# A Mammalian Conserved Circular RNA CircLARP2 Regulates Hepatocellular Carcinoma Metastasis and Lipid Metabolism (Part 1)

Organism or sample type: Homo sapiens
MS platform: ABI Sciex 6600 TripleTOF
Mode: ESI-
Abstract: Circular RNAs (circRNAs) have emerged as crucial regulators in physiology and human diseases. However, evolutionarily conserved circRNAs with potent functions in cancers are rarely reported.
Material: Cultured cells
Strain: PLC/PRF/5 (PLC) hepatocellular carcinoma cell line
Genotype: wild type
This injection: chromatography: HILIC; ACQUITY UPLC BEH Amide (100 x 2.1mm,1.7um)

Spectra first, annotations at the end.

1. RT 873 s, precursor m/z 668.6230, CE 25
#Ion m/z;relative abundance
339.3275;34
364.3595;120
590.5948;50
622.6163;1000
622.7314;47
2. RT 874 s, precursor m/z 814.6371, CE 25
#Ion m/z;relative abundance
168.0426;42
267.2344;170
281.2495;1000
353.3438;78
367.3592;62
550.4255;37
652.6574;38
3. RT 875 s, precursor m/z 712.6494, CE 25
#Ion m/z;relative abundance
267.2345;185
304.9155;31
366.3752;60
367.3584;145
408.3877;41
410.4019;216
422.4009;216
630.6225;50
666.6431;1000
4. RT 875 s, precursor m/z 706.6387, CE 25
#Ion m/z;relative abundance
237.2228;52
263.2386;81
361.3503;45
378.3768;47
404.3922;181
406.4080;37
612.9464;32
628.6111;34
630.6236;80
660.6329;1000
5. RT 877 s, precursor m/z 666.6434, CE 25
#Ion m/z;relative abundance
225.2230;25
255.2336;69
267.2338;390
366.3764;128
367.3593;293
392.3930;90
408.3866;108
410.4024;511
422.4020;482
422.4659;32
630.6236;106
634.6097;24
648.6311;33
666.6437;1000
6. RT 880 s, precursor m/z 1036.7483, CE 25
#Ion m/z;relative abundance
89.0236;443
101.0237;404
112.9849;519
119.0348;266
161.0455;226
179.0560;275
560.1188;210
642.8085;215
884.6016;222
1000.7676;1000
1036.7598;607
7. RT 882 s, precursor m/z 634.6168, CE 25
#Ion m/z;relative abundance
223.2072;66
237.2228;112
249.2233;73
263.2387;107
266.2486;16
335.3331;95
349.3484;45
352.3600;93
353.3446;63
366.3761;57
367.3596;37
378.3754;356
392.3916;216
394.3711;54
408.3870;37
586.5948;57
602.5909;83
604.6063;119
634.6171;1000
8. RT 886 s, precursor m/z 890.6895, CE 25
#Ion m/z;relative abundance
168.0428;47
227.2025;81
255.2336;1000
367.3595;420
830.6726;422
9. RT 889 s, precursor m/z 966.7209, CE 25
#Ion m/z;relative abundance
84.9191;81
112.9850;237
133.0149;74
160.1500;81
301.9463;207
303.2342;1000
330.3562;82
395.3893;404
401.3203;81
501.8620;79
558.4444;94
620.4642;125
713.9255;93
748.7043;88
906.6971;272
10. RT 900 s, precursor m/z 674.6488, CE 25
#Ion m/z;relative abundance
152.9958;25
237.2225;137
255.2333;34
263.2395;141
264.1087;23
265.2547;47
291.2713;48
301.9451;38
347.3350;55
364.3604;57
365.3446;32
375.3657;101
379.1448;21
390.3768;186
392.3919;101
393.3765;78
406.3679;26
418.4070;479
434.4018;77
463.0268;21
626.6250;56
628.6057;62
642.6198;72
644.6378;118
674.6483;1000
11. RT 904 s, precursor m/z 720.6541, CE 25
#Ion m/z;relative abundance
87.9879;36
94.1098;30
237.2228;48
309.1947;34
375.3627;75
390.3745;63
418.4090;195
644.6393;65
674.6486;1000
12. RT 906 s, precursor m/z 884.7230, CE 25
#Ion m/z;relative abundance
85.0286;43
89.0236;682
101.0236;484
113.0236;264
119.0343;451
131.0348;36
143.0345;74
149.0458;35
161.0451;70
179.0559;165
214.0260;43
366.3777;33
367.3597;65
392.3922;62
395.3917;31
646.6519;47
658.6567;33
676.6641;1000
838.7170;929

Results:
1 (668.6230): The ion is C41H82NO5-. Class: Sphingolipids.
Peak assignments: 364.3595 = C24H46NO-; 622.6163 = C40H80NO3- (loss of CH2O2)
2 (814.6371): Level 3: PE 41:1 | C46H90NO8P | [M-H]-.
Peak assignments: 267.2344 = C17H31O2-; 281.2495 = C18H33O2-; 353.3438 = C23H45O2-; 367.3592 = C24H47O2-
3 (712.6494): The ion is C43H86NO6-. Class: Sphingolipids.
Peak assignments: 267.2345 = C17H31O2-; 366.3752 = C24H48NO-; 367.3584 = C24H47O2-; 410.4019 = C26H52NO2-; 422.4009 = C27H52NO2-; 630.6225 = C42H80NO2- (loss of CH6O4); 666.6431 = C42H84NO4- (loss of CH2O2)
4 (706.6387): The ion is C44H84NO5-. Class: Sphingolipids.
Peak assignments: 237.2228 = C16H29O-; 263.2386 = C18H31O-; 404.3922 = C27H50NO-; 660.6329 = C43H82NO3- (loss of CH2O2)
5 (666.6434): The ion is C42H84NO4-. Class: Sphingolipids.
Peak assignments: 225.2230 = C15H29O-; 255.2336 = C16H31O2-; 267.2338 = C17H31O2-; 367.3593 = C24H47O2-; 408.3866 = C26H50NO2-; 410.4024 = C26H52NO2-; 422.4020 = C27H52NO2-; 648.6311 = C42H82NO3- (loss of H2O); 666.6437 = precursor
6 (1036.7483): [M+Cl]- of Hex2Cer 44:1;O2, C56H107NO13.
Peak assignments: 119.0348 = C4H7O4-; 161.0455 = C6H9O5-; 179.0560 = C6H11O6-; 1000.7676 = C56H106NO13- (loss of HCl)
7 (634.6168): The ion is C41H80NO3-. Class: Sphingolipids.
Peak assignments: 223.2072 = C15H27O-; 237.2228 = C16H29O-; 249.2233 = C17H29O-; 263.2387 = C18H31O-; 335.3331 = C23H43O-; 349.3484 = C24H45O-; 352.3600 = C23H46NO-; 353.3446 = C23H45O2-; 366.3761 = C24H48NO-; 367.3596 = C24H47O2-; 378.3754 = C25H48NO-; 392.3916 = C26H50NO-; 394.3711 = C25H48NO2-; 408.3870 = C26H50NO2-; 586.5948 = C40H76NO- (loss of CH4O2); 602.5909 = C40H76NO2- (loss of CH4O); 604.6063 = C40H78NO2- (loss of CH2O); 634.6171 = precursor
8 (890.6895): The ion is C49H97NO10P-. Class: Glycerophospholipids.
Peak assignments: 168.0428 = C4H11NO4P-; 227.2025 = C14H27O2-; 255.2336 = C16H31O2-; 367.3595 = C24H47O2-
9 (966.7209): Fragments are those of a phosphatidylcholine. Mass fits PC 20:4_26:0, C54H100NO8P, as [M+HCOO]-.
Peak assignments: 133.0149 = C4H5O5-; 303.2342 = C20H31O2-; 401.3203 = C23H46O3P-; 906.6971 = C53H97NO8P- (loss of C2H4O2)
10 (674.6488): Ion C44H84NO3-, likely [M-H]- of C44H85NO3; structure open. Class: Sphingolipids.
Peak assignments: 237.2225 = C16H29O-; 255.2333 = C16H31O2-; 263.2395 = C18H31O-; 265.2547 = C18H33O-; 364.3604 = C24H46NO-; 365.3446 = C24H45O2-; 392.3919 = C26H50NO-; 418.4070 = C28H52NO-; 434.4018 = C28H52NO2-; 626.6250 = C43H80NO- (loss of CH4O2); 628.6057 = C42H78NO2- (loss of C2H6O); 642.6198 = C43H80NO2- (loss of CH4O); 644.6378 = C43H82NO2- (loss of CH2O); 674.6483 = precursor
11 (720.6541): The ion is C45H86NO5-. Class: Sphingolipids.
Peak assignments: 237.2228 = C16H29O-; 390.3745 = C26H48NO-; 674.6486 = C44H84NO3- (loss of CH2O2)
12 (884.7230): The ion is C51H98NO10-. Class: Sphingolipids.
Peak assignments: 143.0345 = C6H7O4-; 161.0451 = C6H9O5-; 179.0559 = C6H11O6-; 367.3597 = C24H47O2-; 392.3922 = C26H50NO-; 646.6519 = C43H84NO2-; 676.6641 = C44H86NO3-; 838.7170 = C50H96NO8- (loss of CH2O2)
